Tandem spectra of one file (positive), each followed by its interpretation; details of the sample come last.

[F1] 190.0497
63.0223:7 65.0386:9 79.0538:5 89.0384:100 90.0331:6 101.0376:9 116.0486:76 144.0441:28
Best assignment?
[M+H]+ of Kynurenic acid (C10H7NO3); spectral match. O=C(O)c1cc(=O)c2ccccc2[nH]1. Belongs to Quinolines and derivatives. Retention 1.0 min.
Peaks: 63.0223 = C5H3+ | 65.0386 = C5H5+ | 89.0384 = C7H5+ | 90.0331 = C6H4N+ | 101.0376 = C8H5+ loss of C2H3NO3 | 116.0486 = C8H6N+ loss of C2H2O3 | 144.0441 = C9H6NO+ loss of CH2O2

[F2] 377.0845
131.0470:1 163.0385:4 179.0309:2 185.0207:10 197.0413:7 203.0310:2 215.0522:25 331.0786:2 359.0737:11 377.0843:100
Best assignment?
Putatively Chlorogenic Acid (C16H18O9, [M+Na]+): O=C(C=Cc1ccc(O)c(O)c1)OC1CC(O)(C(=O)O)CC(O)C1O. Belongs to Organooxygen compounds. Retention 1.1 min.
Peaks: 163.0385 = C9H7O3+ caffeoyl acylium | 179.0309 = C7H8NaO4+ | 185.0207 = C9H6NaO3+ | 197.0413 = C7H10NaO5+ | 215.0522 = C7H12NaO6+ | 359.0737 = C16H16NaO8+ loss of H2O | 377.0843 = C16H18NaO9+ (precursor)

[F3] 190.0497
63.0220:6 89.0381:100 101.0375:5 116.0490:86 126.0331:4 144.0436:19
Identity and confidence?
[M+H]+, C10H7NO3, c1c(C(=O)O)[nH]c2ccccc2c1=O, Kynurenic acid [level 2]. Class: Organoheterocyclic compounds > Quinolines and derivatives. Retention 1.1 min.
Peaks: 63.0220 = C5H3+ | 89.0381 = C7H5+ | 101.0375 = C8H5+ loss of C2H3NO3 | 116.0490 = C8H6N+ loss of C2H2O3 | 144.0436 = C9H6NO+ loss of CH2O2

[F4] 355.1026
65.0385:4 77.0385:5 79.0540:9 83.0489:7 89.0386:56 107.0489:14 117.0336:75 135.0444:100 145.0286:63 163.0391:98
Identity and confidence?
Putatively Chlorogenic Acid (C16H18O9, [M+H]+): C1(OC(=O)C=Cc2ccc(O)c(O)c2)CC(O)(C(=O)O)CC(O)C1O Could also be Cryptochlorogenic acid (O=C(C=Cc1ccc(O)c(O)c1)OC1C(O)CC(O)(C(=O)O)CC1O). Belongs to Organic oxygen compounds > Organooxygen compounds. Retention 1.1 min.
Peaks: 65.0385 = C5H5+ | 77.0385 = C6H5+ | 79.0540 = C6H7+ | 83.0489 = C5H7O+ | 89.0386 = C7H5+ | 107.0489 = C7H7O+ | 117.0336 = C8H5O+ | 135.0444 = C8H7O2+ | 145.0286 = C9H5O2+ | 163.0391 = C9H7O3+

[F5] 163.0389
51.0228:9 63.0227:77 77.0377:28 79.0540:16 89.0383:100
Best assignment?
Ion formula C9H7O3+; adduct and structure open. Estimated probability 1.00. Retention 1.1 min.
Peaks: 51.0228 = C4H3+ | 63.0227 = C5H3+ | 77.0377 = C6H5+ loss of C3H2O3 | 79.0540 = C6H7+ loss of C3O3 | 89.0383 = C7H5+ loss of C2H2O3

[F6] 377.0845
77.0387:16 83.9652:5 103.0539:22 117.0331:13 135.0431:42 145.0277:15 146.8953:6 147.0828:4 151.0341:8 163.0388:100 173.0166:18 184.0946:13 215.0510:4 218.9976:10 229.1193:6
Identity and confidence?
Ion C16H18NaO9+, likely [M+Na]+ of C16H18O9; structure open. Likely class: Cinnamic acids and derivatives. Estimated probability 0.90. Retention 1.1 min.
Candidates for C16H18O9 [M+Na]+, with the chance of each: 8% Chlorogenic Acid, O=C(C=Cc1ccc(O)c(O)c1)OC1CC(O)(C(=O)O)CC(O)C1O | 5% 3-O-caffeoyl-2-(2-propyl)-2-hydroxybutanedioic acid, CC(C)C(O)(C(=O)O)C(OC(=O)C=Cc1ccc(O)c(O)c1)C(=O)O | 3% Cryptochlorogenic acid, O=C(C=Cc1ccc(O)c(O)c1)OC1C(O)CC(O)(C(=O)O)CC1O | 84% not listed
Peaks: 77.0387 = C6H5+ | 103.0539 = C8H7+ | 117.0331 = C8H5O+ | 135.0431 = C8H7O2+ | 145.0277 = C9H5O2+ | 163.0388 = C9H7O3+ | 215.0510 = C7H12NaO6+

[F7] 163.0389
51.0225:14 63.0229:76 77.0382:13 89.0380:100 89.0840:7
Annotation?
Ion formula C9H7O3+; adduct and structure open. Estimated probability 1.00. Retention 1.1 min.
Peaks: 51.0225 = C4H3+ | 63.0229 = C5H3+ | 77.0382 = C6H5+ loss of C3H2O3 | 89.0380 = C7H5+ loss of C2H2O3

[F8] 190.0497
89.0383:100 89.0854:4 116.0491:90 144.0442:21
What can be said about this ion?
C10H7NO3, seen as [M+H]+. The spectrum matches Kynurenic acid, O=C(O)c1cc(=O)c2ccccc2[nH]1 (MSI level 2). Retention 1.2 min.
Peaks: 89.0383 = C7H5+ | 116.0491 = C8H6N+ loss of C2H2O3 | 144.0442 = C9H6NO+ loss of CH2O2

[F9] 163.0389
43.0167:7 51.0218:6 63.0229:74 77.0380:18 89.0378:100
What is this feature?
Ion formula C9H7O3+; adduct and structure open. Estimated probability 1.00. Retention 1.2 min.
Peaks: 51.0218 = C4H3+ | 63.0229 = C5H3+ | 77.0380 = C6H5+ loss of C3H2O3 | 89.0378 = C7H5+ loss of C2H2O3

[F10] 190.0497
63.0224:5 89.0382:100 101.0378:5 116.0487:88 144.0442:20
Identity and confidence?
[M+H]+, C10H7NO3, O=C(O)c1cc(=O)c2ccccc2[nH]1, Kynurenic acid [level 2]. Retention 1.2 min.
Peaks: 63.0224 = C5H3+ | 89.0382 = C7H5+ | 101.0378 = C8H5+ loss of C2H3NO3 | 116.0487 = C8H6N+ loss of C2H2O3 | 144.0442 = C9H6NO+ loss of CH2O2

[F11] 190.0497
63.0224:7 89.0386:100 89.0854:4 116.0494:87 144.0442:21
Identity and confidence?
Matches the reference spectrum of Kynurenic acid. Formula C10H7NO3, ion [M+H]+, structure O=C(O)c1cc(=O)c2ccccc2[nH]1. Stereochemistry is not determined. Compound class: Organoheterocyclic compounds > Quinolines and derivatives. Retention 1.3 min.
Peaks: 63.0224 = C5H3+ | 89.0386 = C7H5+ | 116.0494 = C8H6N+ loss of C2H2O3 | 144.0442 = C9H6NO+ loss of CH2O2

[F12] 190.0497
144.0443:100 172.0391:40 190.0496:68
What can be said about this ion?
Ion formula C10H8NO3+; adduct and structure open. Estimated probability 1.00. Retention 1.3 min.
Peaks: 144.0443 = C9H6NO+ loss of CH2O2 | 172.0391 = C10H6NO2+ loss of H2O | 190.0496 = C10H8NO3+ (precursor)

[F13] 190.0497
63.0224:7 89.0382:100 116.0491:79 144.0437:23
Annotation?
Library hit: Kynurenic acid; C10H7NO3; [M+H]+; O=C(O)c1cc(=O)c2ccccc2[nH]1. (Organoheterocyclic compounds > Quinolines and derivatives). Retention 1.3 min.
Peaks: 63.0224 = C5H3+ | 89.0382 = C7H5+ | 116.0491 = C8H6N+ loss of C2H2O3 | 144.0437 = C9H6NO+ loss of CH2O2

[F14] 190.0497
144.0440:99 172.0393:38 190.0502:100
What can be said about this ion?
Ion formula C10H8NO3+; adduct and structure open. Estimated probability 1.00. Retention 1.3 min.
Peaks: 144.0440 = C9H6NO+ loss of CH2O2 | 172.0393 = C10H6NO2+ loss of H2O | 190.0502 = C10H8NO3+ (precursor)

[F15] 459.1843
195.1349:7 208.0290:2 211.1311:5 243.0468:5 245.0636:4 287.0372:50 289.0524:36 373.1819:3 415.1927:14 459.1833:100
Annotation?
Ion C19H32NaO11+, likely [M+Na]+ of C19H32O11; structure open. Estimated probability 0.98. Retention 1.3 min.
Peaks: 195.1349 = C10H20NaO2+ | 243.0468 = C8H12NaO7+ | 287.0372 = C9H12NaO9+ | 289.0524 = C9H14NaO9+ | 373.1819 = C16H30NaO8+ loss of C3H2O3 | 415.1927 = C18H32NaO9+ loss of CO2 | 459.1833 = C19H32NaO11+ (precursor)

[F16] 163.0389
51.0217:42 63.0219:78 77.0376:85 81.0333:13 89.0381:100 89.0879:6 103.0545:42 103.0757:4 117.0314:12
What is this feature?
Ion C9H7O3+, likely [M+H]+ of C9H6O3; structure open. Estimated probability 0.96. Retention 1.3 min.
Peaks: 63.0219 = C5H3+ | 77.0376 = C6H5+ loss of C3H2O3 | 81.0333 = C5H5O+ loss of C4H2O2 | 89.0381 = C7H5+ loss of C2H2O3

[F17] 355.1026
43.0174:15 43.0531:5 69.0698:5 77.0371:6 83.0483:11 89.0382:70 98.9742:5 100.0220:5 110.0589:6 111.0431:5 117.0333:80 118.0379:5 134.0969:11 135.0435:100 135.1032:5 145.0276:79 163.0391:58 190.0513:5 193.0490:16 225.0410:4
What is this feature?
Tentative: Chlorogenic Acid (C16H18O9, [M+H]+), O=C(C=Cc1ccc(O)c(O)c1)OC1CC(O)(C(=O)O)CC(O)C1O, or a close isomer. Ambiguous: Cryptochlorogenic acid (O=C(C=Cc1ccc(O)c(O)c1)OC1C(O)CC(O)(C(=O)O)CC1O) fits too. (Organooxygen compounds). Retention 1.4 min.
Peaks: 83.0483 = C5H7O+ | 89.0382 = C7H5+ | 111.0431 = C6H7O2+ | 117.0333 = C8H5O+ | 135.0435 = C8H7O2+ | 145.0276 = C9H5O2+ | 163.0391 = C9H7O3+

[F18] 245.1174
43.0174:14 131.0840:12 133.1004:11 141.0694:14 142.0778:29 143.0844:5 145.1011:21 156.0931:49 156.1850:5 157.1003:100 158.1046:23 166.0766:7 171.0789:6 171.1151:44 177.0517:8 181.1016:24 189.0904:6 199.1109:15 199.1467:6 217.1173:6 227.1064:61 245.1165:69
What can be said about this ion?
Ion formula C15H17O3+; adduct and structure open. Estimated probability 1.00. Retention 1.5 min.
Peaks: 43.0174 = C2H3O+ | 133.1004 = C10H13+ | 141.0694 = C11H9+ | 142.0778 = C11H10+• | 143.0844 = C11H11+ | 145.1011 = C11H13+ | 156.0931 = C12H12+• | 157.1003 = C12H13+ loss of C3H4O3 | 181.1016 = C14H13+ loss of CH2O2 + H2O | 189.0904 = C12H13O2+ loss of C3H4O | 199.1109 = C14H15O+ loss of CH2O2 | 227.1064 = C15H15O2+ loss of H2O | 245.1165 = C15H17O3+ (precursor)

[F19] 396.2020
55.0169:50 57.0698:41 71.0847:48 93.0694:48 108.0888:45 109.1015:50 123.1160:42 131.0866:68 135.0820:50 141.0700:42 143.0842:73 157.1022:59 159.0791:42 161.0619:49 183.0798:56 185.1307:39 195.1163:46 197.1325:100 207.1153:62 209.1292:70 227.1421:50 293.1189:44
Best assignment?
Ion formula C20H30NO7+; adduct and structure open. Estimated probability 0.97. Retention 1.6 min.
Peaks: 55.0169 = C3H3O+ | 57.0698 = C4H9+ | 71.0847 = C5H11+ | 93.0694 = C7H9+ | 109.1015 = C8H13+ | 123.1160 = C9H15+ | 141.0700 = C11H9+ | 159.0791 = C11H11O+ | 183.0798 = C13H11O+ | 195.1163 = C15H15+ | 197.1325 = C15H17+ | 207.1153 = C16H15+ | 227.1421 = C16H19O+

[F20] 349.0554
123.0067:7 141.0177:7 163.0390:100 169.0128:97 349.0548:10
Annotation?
Ion formula C16H13O9+; adduct and structure open. Estimated probability 0.91. Retention 1.6 min.
Peaks: 141.0177 = C6H5O4+ | 163.0390 = C9H7O3+ | 169.0128 = C7H5O5+ | 349.0548 = C16H13O9+ (precursor)

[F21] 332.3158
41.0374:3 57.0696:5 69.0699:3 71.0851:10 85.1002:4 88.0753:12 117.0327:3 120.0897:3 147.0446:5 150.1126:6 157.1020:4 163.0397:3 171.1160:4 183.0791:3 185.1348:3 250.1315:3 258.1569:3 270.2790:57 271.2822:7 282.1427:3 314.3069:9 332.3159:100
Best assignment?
Ion formula C19H42NO3+; adduct and structure open. Estimated probability 0.92. Retention 1.7 min.
Peaks: 57.0696 = C4H9+ | 69.0699 = C5H9+ | 71.0851 = C5H11+ | 85.1002 = C6H13+ | 88.0753 = C4H10NO+ | 150.1126 = C6H16NO3+ | 270.2790 = C17H36NO+ loss of C2H6O2 | 332.3159 = C19H42NO3+ (precursor)

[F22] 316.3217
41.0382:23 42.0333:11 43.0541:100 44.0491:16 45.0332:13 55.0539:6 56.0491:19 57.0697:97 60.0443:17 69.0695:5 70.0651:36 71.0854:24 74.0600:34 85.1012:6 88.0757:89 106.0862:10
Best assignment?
Level 3: related to the [M+H]+ ion of 2,2'-(Tetradecylimino)diethanol, CCCCCCCCCCCCCCN(CCO)CCO, with +CH2 (+14.0157 Da). So [M+H]+ of C19H41NO2. Probably one more CH2 (methylated form or homolog); the site is not known. Treat the relationship as a lead only. Retention 1.7 min.
Peaks: 41.0382 = C3H5+ | 42.0333 = C2H4N+ | 43.0541 = C3H7+ | 44.0491 = C2H6N+ | 45.0332 = C2H5O+ | 55.0539 = C4H7+ | 56.0491 = C3H6N+ | 57.0697 = C4H9+ | 60.0443 = C2H6NO+ | 69.0695 = C5H9+ | 70.0651 = C4H8N+ | 71.0854 = C5H11+ | 74.0600 = C3H8NO+ | 85.1012 = C6H13+ | 88.0757 = C4H10NO+ | 106.0862 = C4H12NO2+

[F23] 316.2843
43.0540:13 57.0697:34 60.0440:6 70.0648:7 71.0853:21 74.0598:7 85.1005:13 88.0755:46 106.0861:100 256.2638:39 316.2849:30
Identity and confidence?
Level 3: related to the [M+H]+ ion of Thr-C14:0, CCCCCCCCCCCCCC(=O)NC(C(=O)O)C(C)O, with +H2 -O (-13.9793 Da). So [M+H]+ of C18H37NO3. The link is tentative. Retention 1.7 min.
Peaks: 57.0697 = C4H9+ | 60.0440 = C2H6NO+ | 70.0648 = C4H8N+ | 71.0853 = C5H11+ | 74.0598 = C3H8NO+ | 85.1005 = C6H13+ | 88.0755 = C4H10NO+ | 106.0861 = C4H12NO2+ | 316.2849 = C18H38NO3+ (precursor)

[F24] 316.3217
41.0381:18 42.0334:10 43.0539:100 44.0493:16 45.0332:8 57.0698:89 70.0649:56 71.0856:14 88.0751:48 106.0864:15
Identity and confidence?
Ion C19H42NO2+, likely [M+H]+ of C19H41NO2; structure open. Estimated probability 0.94. Retention 1.7 min.
Candidates for C19H41NO2 [M+H]+, with the chance of each: 44% 2-[2-hydroxyethyl(pentadecyl)amino]ethanol, CCCCCCCCCCCCCCCN(CCO)CCO | 4% 2-[2-hydroxyethyl(13-methyltetradecyl)amino]ethanol, CC(C)CCCCCCCCCCCCN(CCO)CCO | 52% not listed
Peaks: 41.0381 = C3H5+ | 42.0334 = C2H4N+ | 43.0539 = C3H7+ | 44.0493 = C2H6N+ | 45.0332 = C2H5O+ | 57.0698 = C4H9+ | 70.0649 = C4H8N+ | 71.0856 = C5H11+ | 88.0751 = C4H10NO+ | 106.0864 = C4H12NO2+

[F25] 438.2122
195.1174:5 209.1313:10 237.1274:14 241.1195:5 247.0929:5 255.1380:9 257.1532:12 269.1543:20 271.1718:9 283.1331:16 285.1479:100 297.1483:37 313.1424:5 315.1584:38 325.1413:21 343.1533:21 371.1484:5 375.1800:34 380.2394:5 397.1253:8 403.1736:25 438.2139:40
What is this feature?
Ion C22H32NO8+, likely [M+NH4]+ of C22H28O8; structure open. Estimated probability 0.97. Retention 1.9 min.
Peaks: 195.1174 = C15H15+ | 209.1313 = C16H17+ | 237.1274 = C17H17O+ | 255.1380 = C17H19O2+ | 257.1532 = C17H21O2+ | 269.1543 = C18H21O2+ | 285.1479 = C18H21O3+ | 297.1483 = C19H21O3+ | 313.1424 = C19H21O4+ | 315.1584 = C19H23O4+ | 325.1413 = C20H21O4+ | 343.1533 = C20H23O5+ loss of C2H9NO3 | 371.1484 = C21H23O6+ loss of CH9NO2 | 375.1800 = C21H27O6+ loss of CH5NO2 | 403.1736 = C22H27O7+ loss of H2O + NH3 | 438.2139 = C22H32NO8+ (precursor)

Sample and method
Organism: Thapsia garganica
Preparation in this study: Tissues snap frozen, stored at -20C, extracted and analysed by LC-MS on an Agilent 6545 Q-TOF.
Dataset: Thapsia Chemical Defense
